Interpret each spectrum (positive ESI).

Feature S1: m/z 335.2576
81.070 4 C6H9+
95.086 3 C7H11+
107.086 4 C8H11+
109.102 5 C8H13+
119.086 4 C9H11+
121.102 4 C9H13+
133.101 5 C10H13+
135.117 9 C10H15+
147.117 8 C11H15+
149.096 5
151.112 6 C10H15O+
161.132 4 C12H17+
163.112 13
175.148 5 C13H19+
275.237 23 C19H31O+ loss of C2H4O2
303.232 100 C20H31O2+ loss of CH4O
335.258 7 precursor
-> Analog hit: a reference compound | C=C1CCC2C(C)(C)CCCC2(C)C1CCC(=CC(=O)OC)COC(C)=O | [M+H]+ | delta -42.0106 | -C2H2O. Formula C21H34O3, [M+H]+. The formula is firmer than the structure. Retention 11.1 min.

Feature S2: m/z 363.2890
81.071 14 C6H9+
91.055 9 C7H7+
93.070 13 C7H9+
95.086 13 C7H11+
105.070 9 C8H9+
107.086 9 C8H11+
117.070 8 C9H9+
119.086 9 C9H11+
121.065 8 C8H9O+
121.101 9 C9H13+
131.086 10 C10H11+
133.101 10 C10H13+
135.117 9 C10H15+
147.117 11 C11H15+
163.112 12 C11H15O+
303.268 19 C21H35O+ loss of C2H4O2
331.263 100 C22H35O2+ loss of CH4O
363.290 11 precursor
-> Composition C23H39O3+; not identified further. Retention 11.2 min.

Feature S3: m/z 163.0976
81.045 31 C4H5N2+ loss of C4H6N2
82.053 31
95.061 10 C5H7N2+ loss of C3H4N2
97.077 16 C5H9N2+ loss of C3H2N2
121.076 4 C7H9N2+ loss of CH2N2
122.072 100 C6H8N3+ loss of C2H3N
123.079 34 C6H9N3+•
136.087 46 C7H10N3+ loss of HCN
140.082 15
163.098 89 precursor
-> Composition C8H11N4+; not identified further. Retention 11.3 min.

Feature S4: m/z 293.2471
79.055 12 C6H7+
81.070 97 C6H9+
93.070 15 C7H9+
95.086 100 C7H11+
107.086 16 C8H11+
109.102 53 C8H13+
121.101 16 C9H13+
123.117 28 C9H15+
131.086 11 C10H11+
135.117 16 C10H15+
137.132 15 C10H17+
145.101 10 C11H13+
149.132 9 C11H17+
159.117 11 C12H15+
173.132 13
243.211 15 C18H27+ loss of CH6O2
261.222 11 C18H29O+ loss of CH4O
293.248 20 precursor
-> Ion C19H33O2+, likely [M+H]+ of C19H32O2; structure open. Class: Fatty Acyls. Retention 11.3 min.

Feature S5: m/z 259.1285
86.097 12 C5H12N+
105.070 2 C8H9+
133.101 1 C10H13+
143.086 1
145.101 1
146.118 4 C7H16NO2+
170.082 1 C8H12NO3+ loss of C3H7NO2
184.084 12 C8H12N2O3+•
185.093 2 C8H13N2O3+ loss of C3H6O2
185.133 1
199.109 2 C9H15N2O3+ loss of C2H4O2
208.085 1
211.108 1 C10H15N2O3+ loss of CH4O2
212.079 3 C9H12N2O4+•
213.087 7 C9H13N2O4+ loss of C2H6O
223.108 4 C11H15N2O3+ loss of 2 H2O
244.105 23 C10H16N2O5+•
259.129 100 precursor
-> Ion C11H19N2O5+, likely [M+H]+ of C11H18N2O5; structure open. Retention 11.3 min.
Chance of each structure for C11H18N2O5 [M+H]+: aplysiapalythine C, CN=C1CC(O)(CO)CC(NCC(=O)O)=C1OC: 29% | COC1=C(NC=C(O)CO)CC(O)(CO)CC1=N (in silico): 6% | none of these: 65%

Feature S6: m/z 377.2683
81.071 11 C6H9+
83.086 6 C6H11+
95.086 9 C7H11+
107.086 8 C8H11+
121.101 7 C9H13+
135.117 6 C10H15+
149.096 12 C10H13O+
163.075 22 C10H11O2+
163.148 12 C12H19+
173.133 7 C13H17+
175.112 13 C12H15O+
181.158 6 C12H21O+
191.107 8 C12H15O2+
259.190 22 C14H27O4+
261.185 22 C17H25O2+
289.216 100 C19H29O2+ loss of C4H8O2
345.242 43 C22H33O3+ loss of CH4O
377.269 15 precursor
-> Composition C23H37O4+; not identified further. Retention 11.4 min.

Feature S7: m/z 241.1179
81.071 3
95.086 5 C7H11+
107.086 5 C8H11+
109.102 4
121.101 4
135.117 5 C10H15+
149.071 18 C8H9N2O+ loss of C3H8O3
151.087 23 C8H11N2O+ loss of C3H6O3
159.067 4
163.087 38 C9H11N2O+ loss of C2H6O3
166.073 4
181.098 10 C9H13N2O2+ loss of C2H4O2
191.180 5
200.093 9
208.084 25 C10H12N2O3+•
211.108 10 C10H15N2O3+ loss of CH2O
223.108 100 C11H15N2O3+ loss of H2O
241.120 15 precursor
-> Ion C11H17N2O4+, likely [M+H]+ of C11H16N2O4; structure open. Retention 11.4 min.

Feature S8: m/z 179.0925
95.061 23 C5H7N2+ loss of C3H4N2O
96.056 4 C4H6N3+ loss of C4H5NO
97.040 3
97.076 3
105.070 3
110.072 4 C5H8N3+ loss of C3H3NO
119.086 5
120.056 6 C6H6N3+ loss of C2H5NO
124.087 4
136.087 5 C7H10N3+ loss of HNCO
137.082 100 C6H9N4+ loss of C2H2O
138.066 3
138.102 8
161.082 6 C8H9N4+ loss of H2O
162.103 4
179.093 21 precursor
-> Composition C8H11N4O+; not identified further. Retention 11.4 min.

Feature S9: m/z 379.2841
81.070 10 C6H9+
93.071 6 C7H9+
95.086 8 C7H11+
107.086 8 C8H11+
121.102 7 C9H13+
151.112 12 C10H15O+
163.148 8 C12H19+
165.091 18 C10H13O2+
173.133 6 C13H17+
177.127 11 C12H17O+
181.159 7 C12H21O+
193.123 6 C12H17O2+
259.191 12 C14H27O4+
263.200 15 C17H27O2+
291.232 100 C19H31O2+ loss of C4H8O2
319.263 7 C21H35O2+ loss of C2H4O2
347.258 39 C22H35O3+ loss of CH4O
379.285 22 precursor
-> Tentative composition C23H39O4+. Retention 11.5 min.

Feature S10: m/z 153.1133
79.055 6
83.061 3
85.077 18 C4H9N2+ loss of C3H4N2
93.070 4
95.061 21 C5H7N2+ loss of C2H6N2
96.056 3
107.086 7
109.076 7 C6H9N2+ loss of CH4N2
110.072 42 C5H8N3+ loss of C2H5N
111.044 13
111.080 57
111.092 24 C6H11N2+ loss of CH2N2
112.087 100 C5H10N3+ loss of C2H3N
126.103 3
135.080 5
136.087 37 C7H10N3+ loss of NH3
153.113 62 precursor
-> Composition C7H13N4+; not identified further. Retention 11.5 min.

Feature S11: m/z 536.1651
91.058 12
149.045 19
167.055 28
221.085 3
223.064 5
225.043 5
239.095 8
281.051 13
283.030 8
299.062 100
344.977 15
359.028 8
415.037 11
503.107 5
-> Unknown. Retention 11.6 min.

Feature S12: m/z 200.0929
81.045 5 C4H5N2+
105.045 5 C6H5N2+ loss of C4H5N3
109.040 30
118.040 55 C6H4N3+ loss of C4H6N2
120.056 6 C6H6N3+ loss of C4H4N2
122.071 7 C6H8N3+ loss of C4H2N2
132.056 15 C7H6N3+ loss of C3H4N2
133.064 26 C7H7N3+•
136.051 78
146.071 4 C8H8N3+ loss of C2H2N2
150.066 5
158.070 4
159.067 92 C8H7N4+ loss of C2H3N
160.074 100 C8H8N4+•
173.082 14 C9H9N4+ loss of HCN
177.077 8
200.093 89 precursor
-> Composition C10H10N5+; not identified further. Retention 11.6 min.

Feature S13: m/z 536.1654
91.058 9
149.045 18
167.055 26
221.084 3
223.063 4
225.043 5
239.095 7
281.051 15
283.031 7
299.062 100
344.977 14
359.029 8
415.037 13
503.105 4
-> Unknown. Retention 11.7 min.

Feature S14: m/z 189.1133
105.070 3
107.061 70 C6H7N2+ loss of C4H6N2
119.086 5
143.086 4
145.101 3
147.080 3
147.117 4
148.087 100 C8H10N3+ loss of C2H3N
156.094 8
159.117 4
171.117 17
174.078 4
189.113 38 precursor
-> Composition C10H13N4+; not identified further. Retention 11.8 min.

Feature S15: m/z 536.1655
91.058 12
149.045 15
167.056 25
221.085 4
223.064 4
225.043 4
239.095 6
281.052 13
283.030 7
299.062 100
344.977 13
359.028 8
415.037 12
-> Unknown. Retention 11.8 min.

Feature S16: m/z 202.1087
79.030 11 C4H3N2+
93.045 10 C5H5N2+
120.056 20 C6H6N3+ loss of C4H6N2
121.064 5
134.071 6 C7H8N3+ loss of C3H4N2
161.082 100 C8H9N4+ loss of C2H3N
175.098 4
179.093 18
202.109 37 precursor
-> Composition C10H12N5+; not identified further. Retention 11.8 min.

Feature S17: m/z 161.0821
79.030 17 C4H3N2+ loss of C4H6N2
93.045 21 C5H5N2+ loss of C3H4N2
95.061 3
96.045 4
107.061 3
108.056 3
119.060 4 C7H7N2+ loss of CH2N2
120.056 83 C6H6N3+ loss of C2H3N
121.064 73 C6H7N3+•
134.071 13 C7H8N3+ loss of HCN
138.066 19
161.082 100 precursor
-> Composition C8H9N4+; not identified further. Retention 11.8 min.

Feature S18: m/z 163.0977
81.045 30 C4H5N2+ loss of C4H6N2
82.053 30
95.061 10 C5H7N2+ loss of C3H4N2
97.076 17 C5H9N2+ loss of C3H2N2
121.076 4 C7H9N2+ loss of CH2N2
122.072 100 C6H8N3+ loss of C2H3N
123.079 31 C6H9N3+•
136.087 50 C7H10N3+ loss of HCN
140.082 13
163.098 89 precursor
-> Composition C8H11N4+; not identified further. Retention 11.9 min.

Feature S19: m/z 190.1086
80.050 18 C5H6N+
85.040 8
107.061 7 C6H7N2+ loss of C3H5N3
108.056 14 C5H6N3+ loss of C4H6N2
108.064 4
122.072 5 C6H8N3+ loss of C3H4N2
124.087 14 C6H10N3+ loss of C3H2N2
130.065 3
148.087 6 C8H10N3+ loss of CH2N2
149.082 100 C7H9N4+ loss of C2H3N
150.090 4
173.082 4 C9H9N4+ loss of NH3
190.108 16 precursor
-> Composition C9H12N5+; not identified further. Retention 12.0 min.

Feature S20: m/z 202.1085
79.030 11 C4H3N2+
93.045 10 C5H5N2+
120.056 22 C6H6N3+ loss of C4H6N2
121.064 6
134.071 7 C7H8N3+ loss of C3H4N2
161.082 100 C8H9N4+ loss of C2H3N
162.090 3
175.098 5 C9H11N4+ loss of HCN
179.093 17
202.109 40 precursor
-> Composition C10H12N5+; not identified further. Retention 12.2 min.

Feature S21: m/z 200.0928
77.014 5 C4HN2+
81.045 6 C4H5N2+
105.045 4 C6H5N2+ loss of C4H5N3
109.040 27
118.040 61 C6H4N3+ loss of C4H6N2
119.048 4
120.056 9 C6H6N3+ loss of C4H4N2
122.072 6 C6H8N3+ loss of C4H2N2
132.056 22 C7H6N3+ loss of C3H4N2
133.063 32 C7H7N3+•
136.051 85
138.066 5
158.072 4 C9H8N3+ loss of CH2N2
159.067 96 C8H7N4+ loss of C2H3N
160.074 100 C8H8N4+•
173.083 15 C9H9N4+ loss of HCN
177.077 7
200.093 94 precursor
-> Composition C10H10N5+; not identified further. Retention 12.2 min.

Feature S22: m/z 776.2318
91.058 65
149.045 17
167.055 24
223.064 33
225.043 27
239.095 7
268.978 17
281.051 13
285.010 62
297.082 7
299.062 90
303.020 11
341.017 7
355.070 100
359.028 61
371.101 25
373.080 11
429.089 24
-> No confident match or formula. Retention 12.3 min.

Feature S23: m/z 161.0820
79.030 17 C4H3N2+ loss of C4H6N2
93.045 21 C5H5N2+ loss of C3H4N2
95.061 3
96.045 4
107.061 4 C6H7N2+ loss of C2H2N2
119.061 3 C7H7N2+ loss of CH2N2
120.056 79 C6H6N3+ loss of C2H3N
121.064 71 C6H7N3+•
134.071 13 C7H8N3+ loss of HCN
138.066 19
161.082 100 precursor
-> Composition C8H9N4+; not identified further. Retention 12.5 min.

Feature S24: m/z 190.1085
80.050 17 C5H6N+
85.040 8
107.061 6 C6H7N2+ loss of C3H5N3
108.056 11 C5H6N3+ loss of C4H6N2
108.064 4
110.071 3
122.072 5 C6H8N3+ loss of C3H4N2
124.087 11 C6H10N3+ loss of C3H2N2
130.065 3
148.087 4 C8H10N3+ loss of CH2N2
149.082 100 C7H9N4+ loss of C2H3N
150.090 4
163.097 4
173.082 5 C9H9N4+ loss of NH3
190.109 15 precursor
-> Composition C9H12N5+; not identified further. Retention 12.5 min.

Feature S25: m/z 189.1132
106.905 16
107.061 81 C6H7N2+ loss of C4H6N2
119.086 3
147.931 8
148.087 100 C8H10N3+ loss of C2H3N
149.095 4
156.094 4
171.117 10
189.113 44 precursor
-> Composition C10H13N4+; not identified further. Retention 12.7 min.

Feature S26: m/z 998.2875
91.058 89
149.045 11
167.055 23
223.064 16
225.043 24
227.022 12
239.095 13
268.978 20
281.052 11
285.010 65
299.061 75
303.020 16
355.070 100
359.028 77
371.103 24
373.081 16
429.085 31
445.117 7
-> Unknown. Retention 12.9 min.

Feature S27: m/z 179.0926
81.045 5 C4H5N2+ loss of C4H6N2O
95.061 22 C5H7N2+ loss of C3H4N2O
96.056 6 C4H6N3+ loss of C4H5NO
97.040 4 C4H5N2O+ loss of C4H6N2
97.077 5 C5H9N2+ loss of C3H2N2O
110.072 5 C5H8N3+ loss of C3H3NO
111.092 4 C6H11N2+ loss of C2N2O
119.086 4
122.072 4 C6H8N3+ loss of C2H3NO
133.102 6
136.087 6 C7H10N3+ loss of HNCO
137.082 100 C6H9N4+ loss of C2H2O
137.107 4
138.067 7 C6H8N3O+ loss of C2H3N
138.102 11
161.096 4
162.103 5
179.093 23 precursor
-> Composition C8H11N4O+; not identified further. Retention 13.0 min.

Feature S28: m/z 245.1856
84.081 6 C5H10N+
86.097 100 C5H12N+
120.081 4 C8H10N+
129.102 4 C6H13N2O+
132.102 5 C6H14NO2+
146.118 38 C7H16NO2+ loss of C5H9NO
186.100 16
209.092 5
228.102 6
230.090 12
245.187 7 precursor
-> Ion C12H25N2O3+, likely [M+H]+ of C12H24N2O3; structure open. Class: Carboxylic acids and derivatives. Retention 13.1 min.

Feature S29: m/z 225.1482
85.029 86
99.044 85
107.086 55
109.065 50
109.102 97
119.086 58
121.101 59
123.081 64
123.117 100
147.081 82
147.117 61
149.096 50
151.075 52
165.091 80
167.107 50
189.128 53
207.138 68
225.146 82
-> Unknown. Retention 13.3 min.

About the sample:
Source given for the study: environmental samples
Instrument: Q Exactive
Material: seawater dissolved organic matter
Extract: PPL solid-phase extraction
Title: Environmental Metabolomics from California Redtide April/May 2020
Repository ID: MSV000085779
